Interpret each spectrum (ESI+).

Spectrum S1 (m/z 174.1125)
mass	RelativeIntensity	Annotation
72.0451	88	C3H6NO+
72.0815	247	C4H10N+
74.0607	86	C3H8NO+
84.0450	147	C4H6NO+ (loss of C4H10O2)
86.0970	55	C5H12N+ (loss of C3H4O3)
100.1125	71	C6H14N+ (loss of C2H2O3)
102.0554	70	C4H8NO2+ (loss of C4H8O)
118.0864	100	C5H12NO2+ (loss of C3H4O)
128.0707	193	C6H10NO2+ (loss of C2H6O)
128.1072	1000	C7H14NO+ (loss of CH2O2)
Result: Ion formula C8H16NO3+; adduct and structure open. RT 3.3 min.
Possible structures for C8H15NO3 [M+H]+ (probability): 3-methyl-2-(2-oxopropylamino)butanoic acid, CC(=O)CNC(C(=O)O)C(C)C 13% | N-acetyl-l-leucine, CC(=O)NC(CC(C)C)C(=O)O 5% | other 82%

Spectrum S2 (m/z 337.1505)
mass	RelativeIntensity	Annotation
109.0762	20
110.0716	137	C5H8N3+
140.0706	987	C7H10NO2+
156.0766	48	C6H10N3O2+
182.0813	1000	C9H12NO3+
192.0326	34
291.1458	58	C14H19N4O3+ (loss of CH2O2)
319.1401	68	C15H19N4O4+ (loss of H2O)
337.1504	368	precursor
Result: C15H21N4O5+; most likely C15H20N4O5 as [M+H]+. No structure assigned. RT 2.0 min.

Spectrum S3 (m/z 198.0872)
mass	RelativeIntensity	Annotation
82.0657	142	C5H8N+
110.0604	162	C6H8NO+ (loss of C2H4N2O2)
112.0760	26
128.0707	47	C6H10NO2+ (loss of C2H2N2O)
138.0662	324	C6H8N3O+ (loss of C2H4O2)
139.0741	55
152.0818	1000	C7H10N3O+ (loss of CH2O2)
162.0661	37
180.0766	199	C8H10N3O2+ (loss of H2O)
198.0873	667	precursor
Result: Ion formula C8H12N3O3+; adduct and structure open. Class: Diazines. RT 1.8 min.

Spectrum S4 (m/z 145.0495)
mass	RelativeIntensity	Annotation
71.0135	65	C3H3O2+ (loss of C3H6O2)
71.0499	289	C4H7O+ (loss of C2H2O3)
81.0341	135	C5H5O+ (loss of CH2O2 + H2O)
83.0134	423	C4H3O2+ (loss of C2H6O2)
85.0290	174	C4H5O2+ (loss of C2H4O2)
87.0082	45	C3H3O3+ (loss of C3H6O)
99.0445	1000	C5H7O2+ (loss of CH2O2)
101.0237	121	C4H5O3+ (loss of C2H4O)
127.0391	332	C6H7O3+ (loss of H2O)
145.0497	400	precursor
Result: Ion formula C6H9O4+; adduct and structure open. RT 2.4 min.

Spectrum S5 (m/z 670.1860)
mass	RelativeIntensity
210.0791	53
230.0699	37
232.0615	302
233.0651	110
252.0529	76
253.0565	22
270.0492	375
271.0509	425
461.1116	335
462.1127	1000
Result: Not annotated. RT 1.4 min.

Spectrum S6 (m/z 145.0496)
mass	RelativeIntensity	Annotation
71.0134	46	C3H3O2+ (loss of C3H6O2)
71.0498	277	C4H7O+ (loss of C2H2O3)
81.0341	140	C5H5O+ (loss of CH2O2 + H2O)
83.0133	260	C4H3O2+ (loss of C2H6O2)
85.0290	147	C4H5O2+ (loss of C2H4O2)
97.0289	40	C5H5O2+ (loss of CH4O2)
99.0445	1000	C5H7O2+ (loss of CH2O2)
101.0237	72	C4H5O3+ (loss of C2H4O)
127.0391	286	C6H7O3+ (loss of H2O)
145.0496	335	precursor
Result: Ion formula C6H9O4+; adduct and structure open. RT 3.1 min.

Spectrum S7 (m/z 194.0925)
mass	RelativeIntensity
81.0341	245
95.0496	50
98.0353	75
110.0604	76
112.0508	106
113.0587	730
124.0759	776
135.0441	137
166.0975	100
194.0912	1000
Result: No confident match or formula. RT 3.4 min.

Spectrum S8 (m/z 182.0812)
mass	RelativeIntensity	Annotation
91.0548	202	C7H7+ (loss of C2H5NO3)
95.0496	81	C6H7O+ (loss of C3H5NO2)
119.0494	329	C8H7O+ (loss of CH5NO2)
123.0443	459	C7H7O2+ (loss of C2H5NO)
136.0758	1000	C8H10NO+ (loss of CH2O2)
147.0441	184	C9H7O2+ (loss of H2O + NH3)
165.0547	327	C9H9O3+ (loss of NH3)
182.0802	44	precursor
Result: Ion formula C9H12NO3+; adduct and structure open. Class: Carboxylic acids and derivatives. RT 2.1 min.

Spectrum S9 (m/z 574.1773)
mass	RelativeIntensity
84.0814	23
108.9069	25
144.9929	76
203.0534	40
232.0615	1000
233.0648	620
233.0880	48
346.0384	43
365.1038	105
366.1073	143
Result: Unknown. RT 1.5 min.

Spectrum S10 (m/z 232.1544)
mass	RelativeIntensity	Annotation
72.0815	1000	C4H10N+
74.0608	444	C3H8NO+
86.0970	499	C5H12N+
101.0602	737	C5H9O2+
102.0634	638
134.0812	411	C5H12NO3+ (loss of C6H10O)
144.0654	367	C6H10NO3+ (loss of C5H12O)
160.1331	312	C8H18NO2+ (loss of C3H4O2)
161.1368	797
187.1081	222
Result: Ion formula C11H22NO4+; adduct and structure open. Class: Carboxylic acids and derivatives. RT 2.8 min.

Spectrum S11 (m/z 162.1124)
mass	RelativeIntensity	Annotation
85.0290	118	C4H5O2+ (loss of C3H11NO)
86.0606	12
90.0555	59	C3H8NO2+ (loss of C4H8O)
102.0918	109	C5H12NO+ (loss of C2H4O2)
103.0394	376	C4H7O3+ (loss of C3H9N)
116.0709	54	C5H10NO2+ (loss of C2H6O)
134.0713	25
134.0964	20
162.1125	1000	precursor
Result: Ion formula C7H16NO3+; adduct and structure open. Class: Organonitrogen compounds. RT 3.2 min.

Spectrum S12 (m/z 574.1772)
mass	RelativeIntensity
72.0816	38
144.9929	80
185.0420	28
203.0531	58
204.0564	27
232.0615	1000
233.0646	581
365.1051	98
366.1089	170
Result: No confident match or formula. RT 1.5 min.

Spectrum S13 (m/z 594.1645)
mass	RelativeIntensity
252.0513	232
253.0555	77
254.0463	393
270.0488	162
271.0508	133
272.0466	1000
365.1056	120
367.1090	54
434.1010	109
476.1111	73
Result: No confident match or formula. RT 1.4 min.

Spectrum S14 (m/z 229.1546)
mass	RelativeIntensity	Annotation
70.0658	149	C4H8N+
96.0813	6
114.0552	22	C5H8NO2+
114.0915	9
116.0709	6
124.0758	26	C7H10NO+
126.0914	5
142.0863	239	C7H12NO2+ (loss of C4H9NO)
170.0812	16	C8H12NO3+ (loss of C3H9N)
229.1546	1000	precursor
Result: Ion formula C11H21N2O3+; adduct and structure open. Class: Carboxylic acids and derivatives. RT 1.9 min.
Possible structures for C11H20N2O3 [M]+ (probability): Tmap, CC(C(=O)N1CCCC1C(=O)[O-])[N+](C)(C)C 50% | other 50%

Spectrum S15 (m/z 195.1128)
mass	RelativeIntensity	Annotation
70.0658	146	C4H8N+
72.0815	80	C4H10N+
85.0767	104	C4H9N2+
124.0633	157	C6H8N2O+•
125.0711	1000	C6H9N2O+ (loss of C4H6O)
151.0865	255	C8H11N2O+ (loss of C2H4O)
151.0978	236
151.1227	220	C9H15N2+ (loss of CO2)
179.0810	103	C9H11N2O2+ (loss of CH4)
179.1183	87
Result: Ion formula C10H15N2O2+; adduct and structure open. RT 2.5 min.

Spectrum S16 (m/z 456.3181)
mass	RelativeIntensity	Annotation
70.0658	554	C4H8N+
84.0813	247	C5H10N+
86.0970	413	C5H12N+
129.1024	220	C6H13N2O+
130.0863	139	C6H12NO2+
147.1128	234	C6H15N2O2+
185.1648	137	C10H21N2O+
226.1549	138	C11H20N3O2+
244.1655	1000	C11H22N3O3+
456.3181	404	precursor
Result: Ion formula C22H42N5O5+; adduct and structure open. Class: Polypeptides. RT 3.4 min.

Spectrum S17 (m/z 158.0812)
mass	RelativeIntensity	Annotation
70.0658	392	C4H8N+ (loss of C3H4O3)
71.0691	148
84.0813	131	C5H10N+ (loss of C2H2O3)
98.0605	1000	C5H8NO+ (loss of C2H4O2)
112.0760	468	C6H10NO+ (loss of CH2O2)
112.1124	243
115.0869	270
116.0710	754	C5H10NO2+ (loss of C2H2O)
116.0903	612
158.0811	413	precursor
Result: Ion formula C7H12NO3+; adduct and structure open. RT 3.1 min.
Possible structures for C7H11NO3 [M+H]+ (probability): N-acetylproline, CC(=O)N1CCCC1C(=O)O 8% | 1-acetylpyrrolidine-3-carboxylic acid, CC(=O)N1CCC(C(=O)O)C1 5% | other 87%

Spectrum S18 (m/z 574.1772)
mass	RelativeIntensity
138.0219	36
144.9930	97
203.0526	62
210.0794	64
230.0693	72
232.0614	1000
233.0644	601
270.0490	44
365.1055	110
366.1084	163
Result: No annotation. RT 1.3 min.

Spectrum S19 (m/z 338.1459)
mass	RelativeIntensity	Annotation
83.0610	112	C4H7N2+
84.0450	148	C4H6NO+
109.0764	224	C6H9N2+
110.0716	1000	C5H8N3+
127.0727	123
129.0660	306	C5H9N2O2+
136.0758	105	C8H10NO+
156.0768	546	C6H10N3O2+
292.1402	150	C13H18N5O3+ (loss of CH2O2)
338.1459	939	precursor
Result: C14H20N5O5+; most likely C14H19N5O5 as [M+H]+. No structure assigned. RT 1.3 min.

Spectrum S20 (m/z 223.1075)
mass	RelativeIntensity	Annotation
87.0446	39
137.1073	33
160.0995	200	C10H12N2+•
205.0972	1000	C11H13N2O2+ (loss of H2O)
223.1076	185	precursor
Result: Ion formula C11H15N2O3+; adduct and structure open. RT 3.6 min.

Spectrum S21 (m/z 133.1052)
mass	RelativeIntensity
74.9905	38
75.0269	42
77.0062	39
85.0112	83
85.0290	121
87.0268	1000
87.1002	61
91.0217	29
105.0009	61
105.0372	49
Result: Unassigned. RT 1.7 min.

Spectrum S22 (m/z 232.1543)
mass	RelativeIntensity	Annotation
72.0815	196	C4H10N+
74.0607	1000	C3H8NO+
86.0970	664	C5H12N+
101.0602	639	C5H9O2+
102.0634	434
132.1021	227	C6H14NO2+
160.1332	239	C8H18NO2+ (loss of C3H4O2)
161.1369	616
174.0848	182
187.1443	178
Result: Ion formula C11H22NO4+; adduct and structure open. Class: Carboxylic acids and derivatives. RT 3.0 min.

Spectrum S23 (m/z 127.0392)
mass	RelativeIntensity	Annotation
71.0498	22
81.0341	498	C5H5O+ (loss of CH2O2)
85.0515	27
99.0445	33
109.0287	1000	C6H5O2+ (loss of H2O)
127.0391	310	precursor
Result: Ion formula C6H7O3+; adduct and structure open. RT 2.5 min.

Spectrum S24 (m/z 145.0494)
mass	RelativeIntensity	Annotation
71.0134	114	C3H3O2+ (loss of C3H6O2)
71.0498	293	C4H7O+ (loss of C2H2O3)
81.0341	151	C5H5O+ (loss of CH2O2 + H2O)
83.0133	815	C4H3O2+ (loss of C2H6O2)
85.0290	173	C4H5O2+ (loss of C2H4O2)
87.0082	72	C3H3O3+ (loss of C3H6O)
99.0445	1000	C5H7O2+ (loss of CH2O2)
101.0237	208	C4H5O3+ (loss of C2H4O)
127.0391	390	C6H7O3+ (loss of H2O)
145.0496	522	precursor
Result: Ion formula C6H9O4+; adduct and structure open. RT 2.0 min.

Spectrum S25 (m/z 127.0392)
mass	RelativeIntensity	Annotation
71.0498	21
81.0341	481	C5H5O+ (loss of CH2O2)
85.0515	22
99.0445	31
109.0287	1000	C6H5O2+ (loss of H2O)
110.0240	21
127.0390	336	precursor
Result: Ion formula C6H7O3+; adduct and structure open. RT 2.9 min.

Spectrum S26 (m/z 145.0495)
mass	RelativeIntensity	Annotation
71.0134	48	C3H3O2+ (loss of C3H6O2)
71.0498	309	C4H7O+ (loss of C2H2O3)
81.0341	143	C5H5O+ (loss of CH2O2 + H2O)
83.0133	278	C4H3O2+ (loss of C2H6O2)
85.0290	157	C4H5O2+ (loss of C2H4O2)
97.0289	49	C5H5O2+ (loss of CH4O2)
99.0445	1000	C5H7O2+ (loss of CH2O2)
101.0237	78	C4H5O3+ (loss of C2H4O)
127.0391	311	C6H7O3+ (loss of H2O)
145.0496	363	precursor
Result: Ion formula C6H9O4+; adduct and structure open. RT 3.5 min.

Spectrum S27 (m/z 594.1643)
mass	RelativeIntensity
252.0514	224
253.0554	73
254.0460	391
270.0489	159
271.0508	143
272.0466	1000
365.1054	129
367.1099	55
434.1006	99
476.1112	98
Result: No annotation. RT 1.4 min.

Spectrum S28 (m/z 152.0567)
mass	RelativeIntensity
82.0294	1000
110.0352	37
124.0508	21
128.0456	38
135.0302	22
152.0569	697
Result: Ion formula C5H6N5O+; adduct and structure open. RT 3.7 min.

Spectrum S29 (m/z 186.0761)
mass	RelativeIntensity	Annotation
70.0658	136	C4H8N+
84.0450	170	C4H6NO+
85.0290	677	C4H5O2+
112.0760	137	C6H10NO+ (loss of C2H2O3)
114.0553	1000	C5H8NO2+ (loss of C3H4O2)
126.0551	302	C6H8NO2+ (loss of C2H4O2)
138.0550	171	C7H8NO2+ (loss of CH4O2)
140.0708	199	C7H10NO2+ (loss of CH2O2)
140.1433	318
186.0756	314	precursor
Result: Ion formula C8H12NO4+; adduct and structure open. RT 3.3 min.

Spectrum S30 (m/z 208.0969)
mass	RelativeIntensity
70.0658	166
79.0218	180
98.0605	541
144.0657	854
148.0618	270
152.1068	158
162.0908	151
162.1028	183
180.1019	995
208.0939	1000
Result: No annotation. RT 2.5 min.

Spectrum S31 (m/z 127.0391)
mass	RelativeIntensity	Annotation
81.0341	485	C5H5O+ (loss of CH2O2)
85.0514	34
99.0445	26
109.0287	1000	C6H5O2+ (loss of H2O)
127.0392	246	precursor
Result: Ion formula C6H7O3+; adduct and structure open. RT 3.7 min.

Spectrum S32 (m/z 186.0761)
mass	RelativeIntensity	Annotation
70.0658	263	C4H8N+
84.0450	226	C4H6NO+
85.0290	715	C4H5O2+
114.0553	1000	C5H8NO2+ (loss of C3H4O2)
115.0869	308
126.0552	370	C6H8NO2+ (loss of C2H4O2)
138.0550	448	C7H8NO2+ (loss of CH4O2)
140.1434	392
144.0656	238	C6H10NO3+ (loss of C2H2O)
186.0761	292	precursor
Result: Ion formula C8H12NO4+; adduct and structure open. RT 2.9 min.

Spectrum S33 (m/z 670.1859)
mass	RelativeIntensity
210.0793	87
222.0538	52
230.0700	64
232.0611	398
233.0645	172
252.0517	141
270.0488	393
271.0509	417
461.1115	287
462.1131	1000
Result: No confident match or formula. RT 1.4 min.

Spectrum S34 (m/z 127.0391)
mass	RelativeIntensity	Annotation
71.0498	20
81.0341	506	C5H5O+ (loss of CH2O2)
83.0133	23
83.0497	27
85.0515	47
99.0445	31
109.0287	1000	C6H5O2+ (loss of H2O)
127.0391	267	precursor
Result: Ion formula C6H7O3+; adduct and structure open. RT 2.1 min.

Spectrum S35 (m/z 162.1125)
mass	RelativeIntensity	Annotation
85.0290	115	C4H5O2+ (loss of C3H11NO)
88.0398	9
90.0554	17	C3H8NO2+ (loss of C4H8O)
102.0918	108	C5H12NO+ (loss of C2H4O2)
103.0394	383	C4H7O3+ (loss of C3H9N)
116.0710	19	C5H10NO2+ (loss of C2H6O)
120.0810	9
162.1127	1000	precursor
Result: Ion formula C7H16NO3+; adduct and structure open. Class: Organonitrogen compounds. RT 3.7 min.

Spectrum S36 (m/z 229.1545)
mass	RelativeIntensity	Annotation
70.0658	161	C4H8N+
96.0812	6
114.0552	25	C5H8NO2+
114.0916	9
116.0709	5
124.0759	30	C7H10NO+
126.0914	6
142.0863	248	C7H12NO2+ (loss of C4H9NO)
170.0811	15	C8H12NO3+ (loss of C3H9N)
229.1546	1000	precursor
Result: Ion formula C11H21N2O3+; adduct and structure open. Class: Carboxylic acids and derivatives. RT 1.5 min.
Possible structures for C11H20N2O3 [M]+ (probability): Tmap, CC(C(=O)N1CCCC1C(=O)[O-])[N+](C)(C)C 50% | other 50%

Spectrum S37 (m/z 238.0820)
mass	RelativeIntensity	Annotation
82.0293	66	C4H4NO+
109.0287	69	C6H5O2+
113.0587	86
114.0664	1000	C4H8N3O+
152.0454	350	C6H6N3O2+ (loss of C4H6O2)
164.0342	50	C8H6NO3+ (loss of C2H6N2O)
178.0498	84	C9H8NO3+ (loss of CH4N2O)
192.0649	64
220.0716	260	C10H10N3O3+ (loss of H2O)
238.0846	145	precursor
Result: Ion formula C10H12N3O4+; adduct and structure open. RT 1.9 min.

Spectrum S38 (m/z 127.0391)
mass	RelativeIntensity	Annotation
81.0341	490	C5H5O+ (loss of CH2O2)
85.0514	23
99.0444	34
109.0287	1000	C6H5O2+ (loss of H2O)
127.0391	280	precursor
Result: Ion formula C6H7O3+; adduct and structure open. RT 3.3 min.

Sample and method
Instrument: Q Exactive
Study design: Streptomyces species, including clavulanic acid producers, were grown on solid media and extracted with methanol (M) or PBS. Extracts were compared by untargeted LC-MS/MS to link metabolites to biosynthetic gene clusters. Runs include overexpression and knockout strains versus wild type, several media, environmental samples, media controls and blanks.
Run type: medium control
Extract: methanol
Medium: SY
Study: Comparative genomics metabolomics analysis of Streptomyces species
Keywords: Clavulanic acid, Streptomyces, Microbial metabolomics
